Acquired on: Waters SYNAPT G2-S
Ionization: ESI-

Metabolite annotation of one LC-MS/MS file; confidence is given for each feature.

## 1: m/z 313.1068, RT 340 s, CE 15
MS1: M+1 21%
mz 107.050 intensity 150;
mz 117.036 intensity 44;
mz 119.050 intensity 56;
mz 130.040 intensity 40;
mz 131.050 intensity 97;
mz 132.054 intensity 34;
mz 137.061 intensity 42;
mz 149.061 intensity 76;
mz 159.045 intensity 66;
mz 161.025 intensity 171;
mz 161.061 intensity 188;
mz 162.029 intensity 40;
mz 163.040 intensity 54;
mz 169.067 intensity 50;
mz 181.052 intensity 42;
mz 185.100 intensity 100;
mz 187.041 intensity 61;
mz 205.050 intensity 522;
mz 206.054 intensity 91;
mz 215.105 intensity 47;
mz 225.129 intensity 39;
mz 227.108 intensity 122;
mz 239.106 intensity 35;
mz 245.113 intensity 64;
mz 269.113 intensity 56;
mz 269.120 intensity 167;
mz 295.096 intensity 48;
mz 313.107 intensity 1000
Likely formula C18H18O5 ([M-H]-, ion C18H17O5-).
Peak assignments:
  313.107 C18H17O5- (precursor)
  295.096 C18H15O4- (loss of H2O)
  269.120 C17H17O3- (loss of CO2)
  239.106 C16H15O2- (loss of C2H2O3)
  227.108 C15H15O2- (loss of C3H2O3)
  225.129 C16H17O- (loss of C2O4)
  205.050 C11H9O4-
  187.041 C11H7O3-
  181.052 C9H9O4-
  169.067 C12H9O-
  163.040 C9H7O3-
  161.061 C10H9O2-
  161.025 C9H5O3-
  159.045 C10H7O2-
  149.061 C9H9O2-
  137.061 C8H9O2-
  131.050 C9H7O-
  119.050 C8H7O-
  117.036 C8H5O-
  107.050 C7H7O-
Structure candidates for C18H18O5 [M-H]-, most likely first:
  5-Hydroxyenterolactone, O=C1OCC(Cc2cccc(O)c2)C1Cc1cc(O)cc(O)c1 38%
  none of these 62%

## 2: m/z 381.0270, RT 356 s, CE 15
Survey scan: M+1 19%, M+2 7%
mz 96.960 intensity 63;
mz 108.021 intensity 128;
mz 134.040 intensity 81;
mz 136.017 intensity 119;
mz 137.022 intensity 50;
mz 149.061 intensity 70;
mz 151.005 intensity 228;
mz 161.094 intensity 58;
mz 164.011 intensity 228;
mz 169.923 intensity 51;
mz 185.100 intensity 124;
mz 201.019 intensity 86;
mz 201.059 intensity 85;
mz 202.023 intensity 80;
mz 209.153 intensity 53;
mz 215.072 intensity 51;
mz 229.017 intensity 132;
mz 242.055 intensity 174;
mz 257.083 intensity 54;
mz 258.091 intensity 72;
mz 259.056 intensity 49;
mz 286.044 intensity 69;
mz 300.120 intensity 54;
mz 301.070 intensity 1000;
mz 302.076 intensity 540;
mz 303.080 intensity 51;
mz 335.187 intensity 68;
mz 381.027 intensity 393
Likely formula C16H14O9S ([M-H]-, ion C16H13O9S-).
Peak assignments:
  381.027 C16H13O9S- (precursor)
  301.070 C16H13O6- (loss of SO3)
  257.083 C15H13O4-
  229.017 C9H9O5S-
  215.072 C13H11O3-
  149.061 C9H9O2-
  96.960 HO4S-
Structure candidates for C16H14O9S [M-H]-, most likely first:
  hesperetin 3'-O-sulfate, COc1ccc(C2CC(=O)c3c(O)cc(O)cc3O2)cc1OS(=O)(=O)O 11%
  COc1cc(C2CC(=O)c3c(O)cc(O)cc3O2)ccc1OS(=O)(=O)O (in silico) 3%
  none of these 86%

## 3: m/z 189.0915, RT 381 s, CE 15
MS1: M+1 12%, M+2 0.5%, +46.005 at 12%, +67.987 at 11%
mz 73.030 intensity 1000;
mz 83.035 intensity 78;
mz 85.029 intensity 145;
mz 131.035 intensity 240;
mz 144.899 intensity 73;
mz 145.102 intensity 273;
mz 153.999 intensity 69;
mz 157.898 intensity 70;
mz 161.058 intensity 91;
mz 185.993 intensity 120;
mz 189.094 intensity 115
Likely formula C12H14O2 ([M-H]-, ion C12H13O2-).
Peak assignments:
  189.094 C12H13O2- (precursor)
  145.102 C11H13- (loss of CO2)
  85.029 C4H5O2-
  73.030 C3H5O2-
Structure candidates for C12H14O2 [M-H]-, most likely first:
  Ligustilide, CCCC=C1OC(=O)C2=C1CCC=C2 35%
  Butylphthalide, CCCCC1OC(=O)c2ccccc21 6%
  none of these 59%

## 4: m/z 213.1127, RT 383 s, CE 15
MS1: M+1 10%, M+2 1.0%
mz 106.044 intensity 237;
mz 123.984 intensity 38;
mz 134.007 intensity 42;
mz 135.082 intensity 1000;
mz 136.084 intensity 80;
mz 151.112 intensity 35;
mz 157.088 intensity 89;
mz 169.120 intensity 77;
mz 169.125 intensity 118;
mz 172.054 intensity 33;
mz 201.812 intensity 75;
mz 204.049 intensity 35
Composition C11H17O4-; not identified further.
Peak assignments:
  169.125 C10H17O2- (loss of CO2)
  157.088 C8H13O3- (loss of C3H4O)
  135.082 C9H11O- (loss of C2H6O3)

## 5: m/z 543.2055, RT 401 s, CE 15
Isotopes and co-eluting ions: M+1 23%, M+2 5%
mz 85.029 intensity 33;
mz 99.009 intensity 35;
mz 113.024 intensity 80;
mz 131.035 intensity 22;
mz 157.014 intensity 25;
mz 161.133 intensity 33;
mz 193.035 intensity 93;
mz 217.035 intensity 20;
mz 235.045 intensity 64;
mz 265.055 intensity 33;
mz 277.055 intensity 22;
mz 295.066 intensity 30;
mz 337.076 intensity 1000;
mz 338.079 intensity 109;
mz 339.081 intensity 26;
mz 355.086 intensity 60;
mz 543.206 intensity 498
Likely formula C25H36O13 ([M-H]-, ion C25H35O13-). Class: Organooxygen compounds.
Peak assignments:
  543.206 C25H35O13- (precursor)
  355.086 C12H19O12-
  337.076 C12H17O11-
  235.045 C8H11O8-
  193.035 C6H9O7-
  113.024 C5H5O3-

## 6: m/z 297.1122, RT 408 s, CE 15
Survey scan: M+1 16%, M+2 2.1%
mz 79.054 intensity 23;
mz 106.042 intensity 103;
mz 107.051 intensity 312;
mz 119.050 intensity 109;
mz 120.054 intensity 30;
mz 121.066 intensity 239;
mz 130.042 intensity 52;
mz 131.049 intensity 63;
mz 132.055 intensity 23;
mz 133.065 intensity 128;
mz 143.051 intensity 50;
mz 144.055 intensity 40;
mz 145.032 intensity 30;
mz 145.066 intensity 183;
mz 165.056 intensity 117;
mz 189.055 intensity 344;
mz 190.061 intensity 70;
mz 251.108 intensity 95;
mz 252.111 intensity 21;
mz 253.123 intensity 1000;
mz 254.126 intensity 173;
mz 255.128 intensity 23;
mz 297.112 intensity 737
[M-H]- of Enterolactone (C18H18O4); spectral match. O=C1OCC(Cc2cccc(O)c2)C1Cc1cccc(O)c1. Belongs to Lignans, neolignans and related compounds / Furanoid lignans.
Peak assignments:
  297.112 C18H17O4- (precursor)
  253.123 C17H17O2- (loss of CO2)
  251.108 C17H15O2- (loss of CH2O2)
  189.055 C11H9O3-
  165.056 C9H9O3-
  145.066 C10H9O-
  143.051 C10H7O-
  133.065 C9H9O-
  131.049 C9H7O-
  121.066 C8H9O-
  119.050 C8H7O-
  107.051 C7H7O- (*Cc1cccc(O)c1)

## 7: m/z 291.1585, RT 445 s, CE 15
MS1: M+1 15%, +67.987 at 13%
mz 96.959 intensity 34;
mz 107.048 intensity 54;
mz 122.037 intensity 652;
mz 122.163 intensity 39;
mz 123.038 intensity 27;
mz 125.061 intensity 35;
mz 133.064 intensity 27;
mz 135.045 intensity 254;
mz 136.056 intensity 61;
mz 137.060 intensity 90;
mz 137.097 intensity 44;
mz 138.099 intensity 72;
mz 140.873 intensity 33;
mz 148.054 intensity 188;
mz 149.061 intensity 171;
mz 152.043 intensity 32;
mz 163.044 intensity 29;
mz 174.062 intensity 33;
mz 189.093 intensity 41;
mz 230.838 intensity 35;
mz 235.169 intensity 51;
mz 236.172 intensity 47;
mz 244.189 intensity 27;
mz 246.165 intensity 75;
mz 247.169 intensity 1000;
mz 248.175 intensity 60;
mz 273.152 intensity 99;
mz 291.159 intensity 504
Likely formula C17H24O4 ([M-H]-, ion C17H23O4-).
Peak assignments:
  291.159 C17H23O4- (precursor)
  273.152 C17H21O3- (loss of H2O)
  247.169 C16H23O2- (loss of CO2)
  235.169 C15H23O2- (loss of C2O2)
  189.093 C12H13O2-
  149.061 C9H9O2-
  137.097 C9H13O-
  137.060 C8H9O2-
  135.045 C8H7O2-
Structure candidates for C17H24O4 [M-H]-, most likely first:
  Cc1cc(O)cc2c1OC(C)(CCCC(C)C(=O)O)CC2 49%
  CCC(CC1(C)CCc2cc(O)c(C)c(C)c2O1)C(=O)O 4%
  none of these 47%

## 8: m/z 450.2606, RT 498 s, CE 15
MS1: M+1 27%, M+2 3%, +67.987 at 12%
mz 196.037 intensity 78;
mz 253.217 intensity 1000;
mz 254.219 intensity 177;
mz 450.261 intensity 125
Fragments are those of a lysophosphatidylethanolamine. Mass fits LPE 16:1, C21H42NO7P, as [M-H]-.
Peak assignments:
  450.261 C21H41NO7P- (precursor)
  253.217 C16H29O2-
  196.037 C5H11NO5P-

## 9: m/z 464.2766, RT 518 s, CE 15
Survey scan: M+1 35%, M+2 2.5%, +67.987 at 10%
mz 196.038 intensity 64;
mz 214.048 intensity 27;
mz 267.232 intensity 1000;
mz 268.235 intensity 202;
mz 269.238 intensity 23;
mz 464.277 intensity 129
Level 3: LPE 17:1 | C22H44NO7P | [M-H]-.
Peak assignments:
  464.277 C22H43NO7P- (precursor)
  267.232 C17H31O2-
  196.038 C5H11NO5P-

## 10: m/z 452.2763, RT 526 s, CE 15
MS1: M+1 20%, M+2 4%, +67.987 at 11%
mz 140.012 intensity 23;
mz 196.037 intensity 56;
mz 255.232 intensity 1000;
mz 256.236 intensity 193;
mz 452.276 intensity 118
LPE 16:0, C21H44NO7P, [M-H]-; lysophosphatidylethanolamine by its class-specific fragments.
Peak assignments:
  452.276 C21H43NO7P- (precursor)
  255.232 C16H31O2-
  196.037 C5H11NO5P-

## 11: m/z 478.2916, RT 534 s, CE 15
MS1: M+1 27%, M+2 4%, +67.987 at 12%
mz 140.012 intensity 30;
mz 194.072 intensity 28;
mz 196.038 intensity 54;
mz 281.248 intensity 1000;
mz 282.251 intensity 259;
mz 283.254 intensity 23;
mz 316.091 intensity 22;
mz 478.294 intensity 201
Fragments are those of a lysophosphatidylethanolamine. Mass fits LPE 18:1, C23H46NO7P, as [M-H]-.
Peak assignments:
  478.294 C23H45NO7P- (precursor)
  281.248 C18H33O2-
  196.038 C5H11NO5P-

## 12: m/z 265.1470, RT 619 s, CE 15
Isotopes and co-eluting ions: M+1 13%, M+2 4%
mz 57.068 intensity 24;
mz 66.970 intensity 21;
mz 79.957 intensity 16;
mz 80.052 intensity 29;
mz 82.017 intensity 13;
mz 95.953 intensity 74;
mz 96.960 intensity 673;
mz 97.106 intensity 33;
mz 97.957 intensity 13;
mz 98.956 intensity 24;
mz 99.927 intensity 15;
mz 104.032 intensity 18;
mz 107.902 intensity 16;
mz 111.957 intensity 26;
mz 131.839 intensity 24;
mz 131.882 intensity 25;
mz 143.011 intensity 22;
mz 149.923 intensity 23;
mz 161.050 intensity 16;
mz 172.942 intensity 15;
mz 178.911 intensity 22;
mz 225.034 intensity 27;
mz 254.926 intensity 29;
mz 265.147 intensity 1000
Likely formula C12H26O4S ([M-H]-, ion C12H25O4S-). Class: Organic sulfuric acids and derivatives.
Peak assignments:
  265.147 C12H25O4S- (precursor)
  96.960 HO4S-
Structure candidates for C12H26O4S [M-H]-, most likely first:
  Dodecyl sulfate, CCCCCCCCCCCCOS(=O)(=O)O 26%
  2-butyloctyl hydrogen sulfate, CCCCCCC(CCCC)COS(=O)(=O)O 7%
  7-methylundecyl hydrogen sulfate, CCCCC(C)CCCCCCOS(=O)(=O)O 6%
  2-methylundecyl hydrogen sulfate, CCCCCCCCCC(C)COS(=O)(=O)O 5%
  none of these 56%
